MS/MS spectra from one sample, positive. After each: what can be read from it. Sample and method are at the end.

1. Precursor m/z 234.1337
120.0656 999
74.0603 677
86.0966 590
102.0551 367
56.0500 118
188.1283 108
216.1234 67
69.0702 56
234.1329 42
C10H20NO5+; most likely C10H19NO5 as [M+H]+. No structure assigned. Class: Carboxylic acids and derivatives. Estimated probability 0.95. Retention time: 108 s.
Peak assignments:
56.0500: C3H6N+ (C7H14O5 lost)
69.0702: C5H9+ (C5H11NO5 lost)
74.0603: C3H8NO+ (C7H12O4 lost)
86.0966: C5H12N+ (C5H8O5 lost)
102.0551: C4H8NO2+ (C6H12O3 lost)
120.0656: C4H10NO3+ (C6H10O2 lost)
188.1283: C9H18NO3+ (CH2O2 lost)
216.1234: C10H18NO4+ (H2O lost)
234.1329: C10H20NO5+ precursor
Ranked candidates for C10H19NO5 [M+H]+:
CC(O)C(NC(=O)CCCCCO)C(=O)O (in silico): 11%
CCCC(O)CC(=O)NC(C(=O)O)C(C)O (in silico): 5%
none of these: 84%

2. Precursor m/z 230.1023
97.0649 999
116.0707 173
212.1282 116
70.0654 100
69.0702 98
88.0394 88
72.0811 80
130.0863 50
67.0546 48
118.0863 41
C10H16NO5+; most likely C10H15NO5 as [M+H]+. No structure assigned. Class: Carboxylic acids and derivatives. Estimated probability 0.97. Retention time: 112 s.
Peak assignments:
67.0546: C5H7+ (C5H9NO5 lost)
69.0702: C5H9+ (C5H7NO5 lost)
70.0654: C4H8N+ (C6H8O5 lost)
72.0811: C4H10N+ (C6H6O5 lost)
88.0394: C3H6NO2+ (C7H10O3 lost)
97.0649: C6H9O+ (C4H7NO4 lost)
116.0707: C5H10NO2+ (C5H6O3 lost)
118.0863: C5H12NO2+ (C5H4O3 lost)
130.0863: C6H12NO2+ (C4H4O3 lost)
Ranked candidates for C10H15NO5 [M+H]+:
CCCC=CC(=O)NC(CC(=O)O)C(=O)O (in silico): 20%
none of these: 80%

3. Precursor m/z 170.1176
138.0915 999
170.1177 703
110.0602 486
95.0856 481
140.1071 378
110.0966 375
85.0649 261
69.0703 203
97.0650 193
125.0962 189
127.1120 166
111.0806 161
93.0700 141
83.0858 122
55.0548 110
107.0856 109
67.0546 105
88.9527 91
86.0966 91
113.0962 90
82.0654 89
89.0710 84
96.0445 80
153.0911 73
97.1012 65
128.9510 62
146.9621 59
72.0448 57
C9H16NO2+; most likely C9H15NO2 as [M+H]+. No structure assigned. Estimated probability 0.83. Retention time: 116 s.
Peak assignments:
55.0548: C4H7+ (C5H9NO2 lost)
67.0546: C5H7+ (C4H9NO2 lost)
69.0703: C5H9+ (C4H7NO2 lost)
72.0448: C3H6NO+ (C6H10O lost)
82.0654: C5H8N+ (C4H8O2 lost)
83.0858: C6H11+ (C3H5NO2 lost)
85.0649: C5H9O+ (C4H7NO lost)
86.0966: C5H12N+ (C4H4O2 lost)
93.0700: C7H9+ (C2H7NO2 lost)
95.0856: C7H11+ (C2H5NO2 lost)
96.0445: C5H6NO+ (C4H10O lost)
97.0650: C6H9O+ (C3H7NO lost)
97.1012: C7H13+ (C2H3NO2 lost)
107.0856: C8H11+ (CH5NO2 lost)
110.0602: C6H8NO+ (C3H8O lost)
110.0966: C7H12N+ (C2H4O2 lost)
111.0806: C7H11O+ (C2H5NO lost)
113.0962: C7H13O+ (C2H3NO lost)
125.0962: C8H13O+ (CH3NO lost)
127.1120: C8H15O+ (HNCO lost)
138.0915: C8H12NO+ (CH4O lost)
140.1071: C8H14NO+ (CH2O lost)
153.0911: C9H13O2+ (NH3 lost)
170.1177: C9H16NO2+ precursor

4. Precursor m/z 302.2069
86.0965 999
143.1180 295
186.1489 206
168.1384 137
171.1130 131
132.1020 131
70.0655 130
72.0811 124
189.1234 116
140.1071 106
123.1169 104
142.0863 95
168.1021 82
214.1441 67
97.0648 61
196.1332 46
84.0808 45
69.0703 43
C14H28N3O4+; most likely C14H27N3O4 as [M+H]+. No structure assigned. Estimated probability 0.95. Retention time: 118 s.
Peak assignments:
69.0703: C5H9+
70.0655: C4H8N+
72.0811: C4H10N+
84.0808: C5H10N+
86.0965: C5H12N+
97.0648: C6H9O+
123.1169: C9H15+ (C5H13N3O4 lost)
132.1020: C6H14NO2+ (C8H14N2O2 lost)
140.1071: C8H14NO+ (C6H14N2O3 lost)
142.0863: C7H12NO2+ (C7H16N2O2 lost)
143.1180: C7H15N2O+ (C7H13NO3 lost)
168.1021: C9H14NO2+ (C5H14N2O2 lost)
168.1384: C10H18NO+ (C4H10N2O3 lost)
171.1130: C8H15N2O2+ (C6H13NO2 lost)
186.1489: C10H20NO2+ (C4H8N2O2 lost)
189.1234: C8H17N2O3+ (C6H11NO lost)
196.1332: C11H18NO2+ (C3H10N2O2 lost)
214.1441: C11H20NO3+ (C3H8N2O lost)

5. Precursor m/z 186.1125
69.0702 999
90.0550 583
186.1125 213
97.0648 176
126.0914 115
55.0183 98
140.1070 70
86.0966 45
Ion formula C9H16NO3+; adduct and structure open. Class: Carboxylic acids and derivatives. Estimated probability 1.00. Retention time: 120 s.
Peak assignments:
55.0183: C3H3O+ (C6H13NO2 lost)
69.0702: C5H9+ (C4H7NO3 lost)
86.0966: C5H12N+ (C4H4O3 lost)
90.0550: C3H8NO2+ (C6H8O lost)
97.0648: C6H9O+ (C3H7NO2 lost)
126.0914: C7H12NO+ (C2H4O2 lost)
140.1070: C8H14NO+ (CH2O2 lost)
186.1125: C9H16NO3+ precursor

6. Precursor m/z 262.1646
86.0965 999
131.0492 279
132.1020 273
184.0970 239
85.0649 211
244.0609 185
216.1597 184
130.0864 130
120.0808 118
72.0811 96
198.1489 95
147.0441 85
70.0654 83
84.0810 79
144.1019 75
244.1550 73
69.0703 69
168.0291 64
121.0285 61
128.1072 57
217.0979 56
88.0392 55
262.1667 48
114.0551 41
C12H24NO5+; most likely C12H23NO5 as [M+H]+. No structure assigned. Class: Carboxylic acids and derivatives. Estimated probability 0.99. Retention time: 124 s.
Peak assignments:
69.0703: C5H9+ (C7H15NO5 lost)
70.0654: C4H8N+ (C8H16O5 lost)
72.0811: C4H10N+ (C8H14O5 lost)
84.0810: C5H10N+ (C7H14O5 lost)
85.0649: C5H9O+ (C7H15NO4 lost)
86.0965: C5H12N+ (C7H12O5 lost)
88.0392: C3H6NO2+ (C9H18O3 lost)
114.0551: C5H8NO2+ (C7H16O3 lost)
120.0808: C8H10N+ (C4H14O5 lost)
121.0285: C7H5O2+ (C5H19NO3 lost)
128.1072: C7H14NO+ (C5H10O4 lost)
130.0864: C6H12NO2+ (C6H12O3 lost)
131.0492: C9H7O+ (C3H17NO4 lost)
132.1020: C6H14NO2+ (C6H10O3 lost)
144.1019: C7H14NO2+ (C5H10O3 lost)
184.0970: C9H14NO3+ (C3H10O2 lost)
198.1489: C11H20NO2+ (CH2O2 + H2O lost)
216.1597: C11H22NO3+ (CH2O2 lost)
244.1550: C12H22NO4+ (H2O lost)
262.1667: C12H24NO5+ precursor
Ranked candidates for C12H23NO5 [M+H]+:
CCC(C)C(NC(=O)C(O)C(C)(C)CO)C(=O)O (in silico): 9%
CCC(C)C(NC(=O)C(O)C(C)(O)CC)C(=O)O (in silico): 7%
CC(C)CC(NC(=O)C(O)C(C)(C)CO)C(=O)O: 6%
none of these: 78%

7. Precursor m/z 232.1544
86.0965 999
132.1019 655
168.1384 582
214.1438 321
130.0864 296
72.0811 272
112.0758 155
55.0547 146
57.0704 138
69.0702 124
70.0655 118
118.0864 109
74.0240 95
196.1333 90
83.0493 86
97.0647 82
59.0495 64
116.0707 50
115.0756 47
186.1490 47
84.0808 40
Ion formula C11H22NO4+; adduct and structure open. Class: Carboxylic acids and derivatives. Estimated probability 1.00. Retention time: 128 s.
Peak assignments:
55.0547: C4H7+ (C7H15NO4 lost)
57.0704: C4H9+ (C7H13NO4 lost)
59.0495: C3H7O+ (C8H15NO3 lost)
69.0702: C5H9+ (C6H13NO4 lost)
70.0655: C4H8N+ (C7H14O4 lost)
72.0811: C4H10N+ (C7H12O4 lost)
74.0240: C2H4NO2+ (C9H18O2 lost)
83.0493: C5H7O+ (C6H15NO3 lost)
84.0808: C5H10N+ (C6H12O4 lost)
86.0965: C5H12N+ (C6H10O4 lost)
97.0647: C6H9O+ (C5H13NO3 lost)
112.0758: C6H10NO+ (C5H12O3 lost)
115.0756: C6H11O2+ (C5H11NO2 lost)
116.0707: C5H10NO2+ (C6H12O2 lost)
118.0864: C5H12NO2+ (C6H10O2 lost)
130.0864: C6H12NO2+ (C5H10O2 lost)
132.1019: C6H14NO2+ (C5H8O2 lost)
168.1384: C10H18NO+ (CH2O2 + H2O lost)
186.1490: C10H20NO2+ (CH2O2 lost)
196.1333: C11H18NO2+ (2 H2O lost)
214.1438: C11H20NO3+ (H2O lost)

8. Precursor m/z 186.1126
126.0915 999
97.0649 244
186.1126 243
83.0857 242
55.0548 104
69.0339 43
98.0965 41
C9H16NO3+; most likely C9H15NO3 as [M+H]+. No structure assigned. Estimated probability 0.91. Retention time: 131 s.
Peak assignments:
55.0548: C4H7+ (C5H9NO3 lost)
69.0339: C4H5O+ (C5H11NO2 lost)
83.0857: C6H11+ (C3H5NO3 lost)
97.0649: C6H9O+ (C3H7NO2 lost)
98.0965: C6H12N+ (C3H4O3 lost)
126.0915: C7H12NO+ (C2H4O2 lost)
186.1126: C9H16NO3+ precursor

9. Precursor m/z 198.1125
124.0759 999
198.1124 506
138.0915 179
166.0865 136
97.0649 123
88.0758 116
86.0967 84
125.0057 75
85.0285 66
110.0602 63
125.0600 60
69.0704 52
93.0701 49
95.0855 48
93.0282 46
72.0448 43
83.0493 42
Ion formula C10H16NO3+; adduct and structure open. Estimated probability 1.00. Retention time: 133 s.
Peak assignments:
69.0704: C5H9+ (C5H7NO3 lost)
72.0448: C3H6NO+ (C7H10O2 lost)
83.0493: C5H7O+ (C5H9NO2 lost)
85.0285: C4H5O2+ (C6H11NO lost)
86.0967: C5H12N+ (C5H4O3 lost)
88.0758: C4H10NO+ (C6H6O2 lost)
93.0701: C7H9+ (C3H7NO3 lost)
95.0855: C7H11+ (C3H5NO3 lost)
97.0649: C6H9O+ (C4H7NO2 lost)
110.0602: C6H8NO+ (C4H8O2 lost)
124.0759: C7H10NO+ (C3H6O2 lost)
125.0600: C7H9O2+ (C3H7NO lost)
138.0915: C8H12NO+ (C2H4O2 lost)
166.0865: C9H12NO2+ (CH4O lost)
198.1124: C10H16NO3+ precursor

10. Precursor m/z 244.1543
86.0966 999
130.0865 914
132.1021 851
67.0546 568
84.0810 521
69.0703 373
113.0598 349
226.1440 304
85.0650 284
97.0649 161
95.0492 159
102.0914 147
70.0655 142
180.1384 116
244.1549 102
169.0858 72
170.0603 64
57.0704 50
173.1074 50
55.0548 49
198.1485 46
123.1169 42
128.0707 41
Ion formula C12H22NO4+; adduct and structure open. Class: Carboxylic acids and derivatives. Estimated probability 1.00. Retention time: 137 s.
Peak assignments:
55.0548: C4H7+ (C8H15NO4 lost)
57.0704: C4H9+ (C8H13NO4 lost)
67.0546: C5H7+ (C7H15NO4 lost)
69.0703: C5H9+ (C7H13NO4 lost)
70.0655: C4H8N+ (C8H14O4 lost)
84.0810: C5H10N+ (C7H12O4 lost)
85.0650: C5H9O+ (C7H13NO3 lost)
86.0966: C5H12N+ (C7H10O4 lost)
95.0492: C6H7O+ (C6H15NO3 lost)
97.0649: C6H9O+ (C6H13NO3 lost)
102.0914: C5H12NO+ (C7H10O3 lost)
113.0598: C6H9O2+ (C6H13NO2 lost)
123.1169: C9H15+ (C3H7NO4 lost)
128.0707: C6H10NO2+ (C6H12O2 lost)
130.0865: C6H12NO2+ (C6H10O2 lost)
132.1021: C6H14NO2+ (C6H8O2 lost)
169.0858: C9H13O3+ (C3H9NO lost)
180.1384: C11H18NO+ (CH2O2 + H2O lost)
198.1485: C11H20NO2+ (CH2O2 lost)
226.1440: C12H20NO3+ (H2O lost)
244.1549: C12H22NO4+ precursor

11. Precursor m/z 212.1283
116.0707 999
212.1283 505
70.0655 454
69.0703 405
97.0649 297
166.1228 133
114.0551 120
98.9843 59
Ion formula C11H18NO3+; adduct and structure open. Class: Carboxylic acids and derivatives. Estimated probability 1.00. Retention time: 138 s.
Peak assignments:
69.0703: C5H9+ (C6H9NO3 lost)
70.0655: C4H8N+ (C7H10O3 lost)
97.0649: C6H9O+ (C5H9NO2 lost)
114.0551: C5H8NO2+ (C6H10O lost)
116.0707: C5H10NO2+ (C6H8O lost)
166.1228: C10H16NO+ (CH2O2 lost)
212.1283: C11H18NO3+ precursor

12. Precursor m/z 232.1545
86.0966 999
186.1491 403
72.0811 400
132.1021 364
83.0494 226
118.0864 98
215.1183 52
Ion formula C11H22NO4+; adduct and structure open. Class: Carboxylic acids and derivatives. Estimated probability 1.00. Retention time: 143 s.
Peak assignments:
72.0811: C4H10N+ (C7H12O4 lost)
83.0494: C5H7O+ (C6H15NO3 lost)
86.0966: C5H12N+ (C6H10O4 lost)
118.0864: C5H12NO2+ (C6H10O2 lost)
132.1021: C6H14NO2+ (C5H8O2 lost)
186.1491: C10H20NO2+ (CH2O2 lost)

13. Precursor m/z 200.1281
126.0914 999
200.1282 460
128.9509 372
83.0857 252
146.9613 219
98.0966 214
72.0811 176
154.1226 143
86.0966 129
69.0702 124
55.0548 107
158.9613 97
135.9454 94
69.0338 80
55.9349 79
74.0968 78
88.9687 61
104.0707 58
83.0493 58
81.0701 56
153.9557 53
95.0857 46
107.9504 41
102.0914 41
Ion formula C10H18NO3+; adduct and structure open. Estimated probability 0.97. Retention time: 145 s.
Peak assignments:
55.0548: C4H7+ (C6H11NO3 lost)
69.0338: C4H5O+ (C6H13NO2 lost)
69.0702: C5H9+ (C5H9NO3 lost)
72.0811: C4H10N+ (C6H8O3 lost)
74.0968: C4H12N+ (C6H6O3 lost)
81.0701: C6H9+ (C4H9NO3 lost)
83.0493: C5H7O+ (C5H11NO2 lost)
83.0857: C6H11+ (C4H7NO3 lost)
86.0966: C5H12N+ (C5H6O3 lost)
95.0857: C7H11+ (C3H7NO3 lost)
98.0966: C6H12N+ (C4H6O3 lost)
102.0914: C5H12NO+ (C5H6O2 lost)
104.0707: C4H10NO2+ (C6H8O lost)
126.0914: C7H12NO+ (C3H6O2 lost)
154.1226: C9H16NO+ (CH2O2 lost)
200.1282: C10H18NO3+ precursor

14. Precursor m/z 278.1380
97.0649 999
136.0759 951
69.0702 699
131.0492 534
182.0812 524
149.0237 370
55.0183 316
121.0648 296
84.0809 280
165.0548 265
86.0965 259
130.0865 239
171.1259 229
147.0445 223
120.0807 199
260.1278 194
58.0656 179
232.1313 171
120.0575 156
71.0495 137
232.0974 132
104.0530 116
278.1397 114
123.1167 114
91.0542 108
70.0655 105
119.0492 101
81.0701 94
C15H20NO4+; most likely C15H19NO4 as [M+H]+. No structure assigned. Class: Carboxylic acids and derivatives. Estimated probability 0.96. Retention time: 147 s.
Peak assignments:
55.0183: C3H3O+
58.0656: C3H8N+
69.0702: C5H9+
70.0655: C4H8N+
71.0495: C4H7O+
81.0701: C6H9+ (C9H11NO4 lost)
84.0809: C5H10N+ (C10H10O4 lost)
86.0965: C5H12N+ (C10H8O4 lost)
91.0542: C7H7+ (C8H13NO4 lost)
97.0649: C6H9O+ (C9H11NO3 lost)
119.0492: C8H7O+ (C7H13NO3 lost)
120.0575: C8H8O+•
120.0807: C8H10N+ (C7H10O4 lost)
121.0648: C8H9O+ (C7H11NO3 lost)
123.1167: C9H15+ (C6H5NO4 lost)
130.0865: C6H12NO2+ (C9H8O2 lost)
131.0492: C9H7O+ (C6H13NO3 lost)
136.0759: C8H10NO+ (C7H10O3 lost)
147.0445: C9H7O2+ (C6H13NO2 lost)
149.0237: C8H5O3+ (C7H15NO lost)
165.0548: C9H9O3+ (C6H11NO lost)
182.0812: C9H12NO3+ (C6H8O lost)
232.0974: C13H14NO3+ (C2H6O lost)
260.1278: C15H18NO3+ (H2O lost)
278.1397: C15H20NO4+ precursor
Ranked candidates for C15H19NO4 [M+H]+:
CCCC=CC(=O)NC(Cc1ccc(O)cc1)C(=O)O (in silico): 10%
none of these: 90%

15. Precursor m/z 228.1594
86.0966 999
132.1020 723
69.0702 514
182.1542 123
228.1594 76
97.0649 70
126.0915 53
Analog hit: Leu-C7:0 | CCCCCCC(=O)NC(CC(C)C)C(=O)O | [M+H]+ | delta -16.0313 | -CH4. So [M+H]+ of C12H21NO3. Treat the relationship as a lead only. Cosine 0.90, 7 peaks. Retention time: 147 s.
Peak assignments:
69.0702: C5H9+ (C7H13NO3 lost)
86.0966: C5H12N+ (C7H10O3 lost)
97.0649: C6H9O+ (C6H13NO2 lost)
132.1020: C6H14NO2+ (C6H8O lost)
182.1542: C11H20NO+ (CH2O2 lost)
228.1594: C12H22NO3+ precursor

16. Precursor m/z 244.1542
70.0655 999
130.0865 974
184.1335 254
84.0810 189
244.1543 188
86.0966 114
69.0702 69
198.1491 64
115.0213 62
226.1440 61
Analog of 3-hydroxypentanoyl proline (CCC(O)CC(=O)N1CCCC1C(=O)O); mass difference +28.0313, +C2H4. Likely C12H21NO4, observed as [M+H]+. The scaffold is a hypothesis. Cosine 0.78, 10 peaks. Retention time: 152 s.
Peak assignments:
70.0655: C4H8N+ (C8H14O4 lost)
130.0865: C6H12NO2+ (C6H10O2 lost)
184.1335: C10H18NO2+ (C2H4O2 lost)
226.1440: C12H20NO3+ (H2O lost)
244.1543: C12H22NO4+ precursor

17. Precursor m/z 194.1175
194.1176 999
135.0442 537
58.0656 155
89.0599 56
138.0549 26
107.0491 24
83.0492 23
Ion formula C11H16NO2+; adduct and structure open. Estimated probability 1.00. Retention time: 153 s.
Peak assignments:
58.0656: C3H8N+ (C8H8O2 lost)
83.0492: C5H7O+ (C6H9NO lost)
107.0491: C7H7O+ (C4H9NO lost)
135.0442: C8H7O2+ (C3H9N lost)
138.0549: C7H8NO2+ (C4H8 lost)
194.1176: C11H16NO2+ precursor
Ranked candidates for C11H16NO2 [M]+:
(4-carboxyphenyl)methyl-trimethylazanium, C[N+](C)(C)Cc1ccc(C(=O)O)cc1: 15%
none of these: 85%

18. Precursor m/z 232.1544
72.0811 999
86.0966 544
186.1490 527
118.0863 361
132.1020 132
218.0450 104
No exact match. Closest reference: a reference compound, CCCC(NC(=O)CC)C(=O)O ([M+H]+ 174.1125), shifted by +58.0419 (+C3H6O). Formula C11H21NO4, [M+H]+. Treat the relationship as a lead only. Retention time: 154 s.
Peak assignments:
72.0811: C4H10N+ (C7H12O4 lost)
86.0966: C5H12N+ (C6H10O4 lost)
118.0863: C5H12NO2+ (C6H10O2 lost)
132.1020: C6H14NO2+ (C5H8O2 lost)
186.1490: C10H20NO2+ (CH2O2 lost)

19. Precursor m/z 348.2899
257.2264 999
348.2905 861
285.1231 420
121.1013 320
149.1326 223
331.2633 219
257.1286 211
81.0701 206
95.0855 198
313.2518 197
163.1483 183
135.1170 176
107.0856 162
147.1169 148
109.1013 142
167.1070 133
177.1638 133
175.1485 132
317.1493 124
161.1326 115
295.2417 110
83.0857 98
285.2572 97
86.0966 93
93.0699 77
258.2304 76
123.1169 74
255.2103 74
Ion formula C22H38NO2+; adduct and structure open. Class: Steroids and steroid derivatives. Estimated probability 1.00. Retention time: 173 s.
Peak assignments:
81.0701: C6H9+
83.0857: C6H11+
86.0966: C5H12N+
93.0699: C7H9+
95.0855: C7H11+
107.0856: C8H11+
109.1013: C8H13+
121.1013: C9H13+
123.1169: C9H15+
135.1170: C10H15+
147.1169: C11H15+
149.1326: C11H17+ (C11H21NO2 lost)
161.1326: C12H17+ (C10H21NO2 lost)
163.1483: C12H19+ (C10H19NO2 lost)
167.1070: C10H15O2+ (C12H23N lost)
175.1485: C13H19+ (C9H19NO2 lost)
177.1638: C13H21+ (C9H17NO2 lost)
255.2103: C19H27+ (C3H11NO2 lost)
257.2264: C19H29+ (C3H9NO2 lost)
285.2572: C21H33+ (CH5NO2 lost)
295.2417: C22H31+ (2 H2O + NH3 lost)
313.2518: C22H33O+ (H2O + NH3 lost)
331.2633: C22H35O2+ (NH3 lost)
348.2905: C22H38NO2+ precursor

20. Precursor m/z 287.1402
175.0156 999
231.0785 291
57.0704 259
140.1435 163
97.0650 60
C14H24O4P+; most likely C14H23O4P as [M+H]+. No structure assigned. Estimated probability 0.95. Retention time: 189 s.
Peak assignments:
57.0704: C4H9+
97.0650: C6H9O+ (C8H15O3P lost)
175.0156: C6H8O4P+ (C8H16 lost)
231.0785: C10H16O4P+ (C4H8 lost)
Ranked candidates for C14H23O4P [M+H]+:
(2,4-ditert-butylphenyl) dihydrogen phosphate, CC(C)(C)c1ccc(OP(=O)(O)O)c(C(C)(C)C)c1: 30%
(3,5-ditert-butylphenyl) dihydrogen phosphate, CC(C)(C)c1cc(OP(=O)(O)O)cc(C(C)(C)C)c1: 20%
none of these: 50%

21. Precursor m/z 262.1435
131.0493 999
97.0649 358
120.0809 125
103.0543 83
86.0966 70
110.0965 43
C15H20NO3+; most likely C15H19NO3 as [M+H]+. No structure assigned. Class: Carboxylic acids and derivatives. Estimated probability 0.97. Retention time: 192 s.
Peak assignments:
86.0966: C5H12N+ (C10H8O3 lost)
97.0649: C6H9O+ (C9H11NO2 lost)
103.0543: C8H7+ (C7H13NO3 lost)
110.0965: C7H12N+ (C8H8O3 lost)
120.0809: C8H10N+ (C7H10O3 lost)
131.0493: C9H7O+ (C6H13NO2 lost)
Ranked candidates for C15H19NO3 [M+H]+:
4-methyl-2-[[(E)-3-phenylprop-2-enoyl]amino]pentanoic acid, CC(C)CC(NC(=O)C=Cc1ccccc1)C(=O)O: 8%
2-(hex-2-enoylamino)-3-phenylpropanoic acid, CCCC=CC(=O)NC(Cc1ccccc1)C(=O)O (in silico): 7%
3-methyl-2-[[(E)-3-phenylprop-2-enoyl]amino]pentanoic acid, CCC(C)C(NC(=O)C=Cc1ccccc1)C(=O)O (in silico): 3%
none of these: 82%

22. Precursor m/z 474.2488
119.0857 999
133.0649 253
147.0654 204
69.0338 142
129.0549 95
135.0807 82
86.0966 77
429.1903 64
No confident match or formula. Retention time: 209 s.

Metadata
Source given for the study: environmental samples
Instrument: Q Exactive
Preparation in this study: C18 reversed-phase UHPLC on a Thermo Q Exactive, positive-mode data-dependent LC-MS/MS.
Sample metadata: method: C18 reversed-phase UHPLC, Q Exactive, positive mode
Data set: EMP 500 Metabolomics
Keywords: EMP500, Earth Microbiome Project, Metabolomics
